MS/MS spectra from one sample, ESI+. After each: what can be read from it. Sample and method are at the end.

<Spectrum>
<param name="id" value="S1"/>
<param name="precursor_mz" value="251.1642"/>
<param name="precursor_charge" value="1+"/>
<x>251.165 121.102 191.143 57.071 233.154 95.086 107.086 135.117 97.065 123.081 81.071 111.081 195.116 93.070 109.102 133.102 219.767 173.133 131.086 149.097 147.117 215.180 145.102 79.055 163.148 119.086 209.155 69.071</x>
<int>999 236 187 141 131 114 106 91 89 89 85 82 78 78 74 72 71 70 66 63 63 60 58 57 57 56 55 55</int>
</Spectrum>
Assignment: Composition C15H23O3+; not identified further. Confidence 1.00. Elutes at 581 s.
Fragment ions: 251.165: precursor; 233.154: C15H21O2+ (H2O lost); 209.155: C13H21O2+ (C2H2O lost); 191.143: C13H19O+ (C2H4O2 lost); 173.133: C13H17+ (C2H6O3 lost); 163.148: C12H19+ (C3H4O3 lost); 149.097: C10H13O+ (C5H10O2 lost); 147.117: C11H15+ (C4H8O3 lost); 145.102: C11H13+ (C4H10O3 lost); 135.117: C10H15+ (C5H8O3 lost); 133.102: C10H13+ (C5H10O3 lost); 131.086: C10H11+ (C5H12O3 lost); 123.081: C8H11O+ (C7H12O2 lost); 121.102: C9H13+ (C6H10O3 lost); 119.086: C9H11+ (C6H12O3 lost); 111.081: C7H11O+ (C8H12O2 lost); 109.102: C8H13+ (C7H10O3 lost); 107.086: C8H11+ (C7H12O3 lost); 97.065: C6H9O+ (C9H14O2 lost); 95.086: C7H11+ (C8H12O3 lost); 93.070: C7H9+ (C8H14O3 lost); 81.071: C6H9+ (C9H14O3 lost); 79.055: C6H7+ (C9H16O3 lost); 69.071: C5H9+ (C10H14O3 lost); 57.071: C4H9+ (C11H14O3 lost)

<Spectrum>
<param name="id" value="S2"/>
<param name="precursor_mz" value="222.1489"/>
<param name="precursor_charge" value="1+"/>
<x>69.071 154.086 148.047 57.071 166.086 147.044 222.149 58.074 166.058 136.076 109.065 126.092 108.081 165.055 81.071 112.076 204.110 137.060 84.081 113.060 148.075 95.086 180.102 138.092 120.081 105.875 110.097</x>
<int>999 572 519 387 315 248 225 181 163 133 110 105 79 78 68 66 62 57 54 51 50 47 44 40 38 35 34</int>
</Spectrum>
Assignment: Composition C13H20NO2+; not identified further. Confidence 0.93. Elutes at 581 s.
Fragment ions: 222.149: precursor; 180.102: C10H14NO2+ (C3H6 lost); 166.086: C9H12NO2+ (C4H8 lost); 154.086: C8H12NO2+ (C5H8 lost); 138.092: C8H12NO+ (C5H8O lost); 137.060: C8H9O2+ (C5H11N lost); 136.076: C8H10NO+ (C5H10O lost); 126.092: C7H12NO+ (C6H8O lost); 113.060: C6H9O2+ (C7H11N lost); 112.076: C6H10NO+ (C7H10O lost); 109.065: C7H9O+ (C6H11NO lost); 108.081: C7H10N+ (C6H10O2 lost); 95.086: C7H11+ (C6H9NO2 lost); 84.081: C5H10N+ (C8H10O2 lost); 81.071: C6H9+ (C7H11NO2 lost); 69.071: C5H9+ (C8H11NO2 lost); 57.071: C4H9+ (C9H11NO2 lost)

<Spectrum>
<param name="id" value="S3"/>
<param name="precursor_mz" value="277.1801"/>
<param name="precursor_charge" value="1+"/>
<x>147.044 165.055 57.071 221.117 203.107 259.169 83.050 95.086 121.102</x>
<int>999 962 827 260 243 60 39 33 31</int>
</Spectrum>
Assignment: Composition C17H25O3+; not identified further. Likely class: Cinnamic acids and derivatives. Confidence 1.00. Elutes at 582 s.
Fragment ions: 259.169: C17H23O2+ (H2O lost); 221.117: C13H17O3+ (C4H8 lost); 203.107: C13H15O2+ (C4H10O lost); 165.055: C9H9O3+ (C8H16 lost); 147.044: C9H7O2+ (C8H18O lost); 57.071: C4H9+

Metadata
Source given for the study: environmental samples
Instrument: Q Exactive HF
Preparation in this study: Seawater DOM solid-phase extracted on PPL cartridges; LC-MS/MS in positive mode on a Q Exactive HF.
Extract: PPL solid-phase extraction
Setting: incubation experiment E3
Material: seawater dissolved organic matter
Method: LC-MS/MS positive mode, Q Exactive HF
Title: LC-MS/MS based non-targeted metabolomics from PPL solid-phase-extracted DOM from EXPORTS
